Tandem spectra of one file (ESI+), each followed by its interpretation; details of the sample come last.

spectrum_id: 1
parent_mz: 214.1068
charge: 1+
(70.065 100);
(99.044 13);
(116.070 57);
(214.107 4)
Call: The ion is C10H16NO4+. Confidence 0.99. Elutes at 225 s. Energy setting: 40.
Peak formulas, by exact mass: m/z 70.065 C4H8N+; m/z 99.044 C5H7O2+; m/z 116.070 C5H10NO2+; m/z 214.107 C10H16NO4+ (precursor)

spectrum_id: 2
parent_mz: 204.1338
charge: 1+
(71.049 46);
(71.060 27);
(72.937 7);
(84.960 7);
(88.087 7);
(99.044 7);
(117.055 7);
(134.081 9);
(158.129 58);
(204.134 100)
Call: Likely formula C8H17N3O3 ([M+H]+, ion C8H18N3O3+). Confidence 0.97. Elutes at 228 s. Energy setting: 40.
Peak formulas, by exact mass: m/z 71.049 C4H7O+; m/z 71.060 C3H7N2+; m/z 88.087 C3H10N3+; m/z 99.044 C5H7O2+; m/z 117.055 C5H9O3+; m/z 134.081 C5H12NO3+; m/z 158.129 C7H16N3O+; m/z 204.134 C8H18N3O3+ (precursor)

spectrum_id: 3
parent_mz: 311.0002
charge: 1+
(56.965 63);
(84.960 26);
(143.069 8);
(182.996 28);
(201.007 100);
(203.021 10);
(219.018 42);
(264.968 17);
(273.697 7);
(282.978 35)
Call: Unknown. Elutes at 245 s. Energy setting: 40.

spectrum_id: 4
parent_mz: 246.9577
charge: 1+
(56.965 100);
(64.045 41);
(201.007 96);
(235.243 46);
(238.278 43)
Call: Not annotated. Elutes at 254 s. Energy setting: 40.

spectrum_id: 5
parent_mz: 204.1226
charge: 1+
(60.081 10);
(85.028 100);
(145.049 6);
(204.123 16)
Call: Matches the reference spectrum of Acetylcarnitine. Formula C9H18NO4, ion [M]+, structure O=C(O)CC(C[N+](C)(C)C)OC(C)=O. Elutes at 288 s. Energy setting: 40.
Peak formulas, by exact mass: m/z 60.081 C3H10N+ protonated trimethylamine; m/z 85.028 C4H5O2+ acylcarnitine marker; m/z 145.049 C6H9O4+; m/z 204.123 C9H18NO4+ (precursor)

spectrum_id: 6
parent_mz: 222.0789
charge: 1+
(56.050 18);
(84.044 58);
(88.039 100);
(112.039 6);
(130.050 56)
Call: Likely formula C8H15NO4S ([M+H]+, ion C8H16NO4S+). Confidence 0.97. Elutes at 351 s. Energy setting: 40.
Ranked candidates for C8H15NO4S [M+H]+: N-Acetyl-S- (3-hydroxypropyl)-cysteine, CC(=O)NC(CSCCCO)C(=O)O: 30%; N-Acetyl-S-(2-hydroxypropyl)-cysteine, CC(=O)NC(CSCC(C)O)C(=O)O: 30%; none of these: 40%
Peak formulas, by exact mass: m/z 56.050 C3H6N+; m/z 84.044 C4H6NO+; m/z 88.039 C3H6NO2+; m/z 112.039 C5H6NO2+; m/z 130.050 C5H8NO3+

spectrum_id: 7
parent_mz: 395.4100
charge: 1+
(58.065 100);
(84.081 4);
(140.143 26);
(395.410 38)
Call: HALS: 61260-55-7, C24H50N4, [M+H]+, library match (level 2). SMILES CC1(C)CC(NCCCCCCNC2CC(C)(C)NC(C)(C)C2)CC(C)(C)N1. Elutes at 359 s. Energy setting: 40.
Peak formulas, by exact mass: m/z 58.065 C3H8N+; m/z 84.081 C5H10N+ tetrahydropyridinium (piperidine type); m/z 140.143 C9H18N+; m/z 395.410 C24H51N4+ (precursor)

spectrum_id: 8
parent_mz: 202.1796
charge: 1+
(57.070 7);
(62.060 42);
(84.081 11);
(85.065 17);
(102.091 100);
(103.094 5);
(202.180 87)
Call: [M+H]+ of 4-Hydroxy-1-(2-hydroxyethyl)-2,2,6,6-tetramethylpiperidine (C11H23NO2); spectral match. C1(C)(C)CC(O)CC(C)(C)N1CCO. Elutes at 362 s. Energy setting: 40.
Peak formulas, by exact mass: m/z 57.070 C4H9+; m/z 62.060 C2H8NO+; m/z 84.081 C5H10N+ tetrahydropyridinium (piperidine type); m/z 85.065 C5H9O+; m/z 102.091 C5H12NO+; m/z 202.180 C11H24NO2+ (precursor)

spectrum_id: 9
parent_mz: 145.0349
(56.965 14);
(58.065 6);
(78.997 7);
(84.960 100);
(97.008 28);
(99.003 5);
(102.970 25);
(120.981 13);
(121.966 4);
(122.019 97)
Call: Unknown. Elutes at 362 s. Energy setting: 40.

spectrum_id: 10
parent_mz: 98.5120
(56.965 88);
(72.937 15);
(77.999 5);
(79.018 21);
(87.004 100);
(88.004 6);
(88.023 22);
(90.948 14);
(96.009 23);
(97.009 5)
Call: Not annotated. Elutes at 364 s. Energy setting: 40.

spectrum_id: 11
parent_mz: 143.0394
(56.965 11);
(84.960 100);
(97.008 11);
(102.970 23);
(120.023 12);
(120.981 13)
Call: Unassigned. Elutes at 366 s. Energy setting: 40.

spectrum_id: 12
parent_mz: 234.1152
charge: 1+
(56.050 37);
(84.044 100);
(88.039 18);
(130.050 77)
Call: Tentative composition C10H20NO3S+. Confidence 0.73. Elutes at 369 s. Energy setting: 40.
Ranked candidates: CCCC[S+](C)CC(NC(C)=O)C(=O)O as [M]+ (in silico): 13%; 2-acetamido-3-pentylsulfanylpropanoic acid, CCCCCSCC(NC(C)=O)C(=O)O as [M+H]+: 3%; none of these: 84%
Peak formulas, by exact mass: m/z 56.050 C3H6N+; m/z 84.044 C4H6NO+; m/z 88.039 C3H6NO2+; m/z 130.050 C5H8NO3+

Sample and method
Organism or sample type: Canis lupus familiaris
Acquired on: Thermo Q Exactive Orbitrap
Material: serum
Sample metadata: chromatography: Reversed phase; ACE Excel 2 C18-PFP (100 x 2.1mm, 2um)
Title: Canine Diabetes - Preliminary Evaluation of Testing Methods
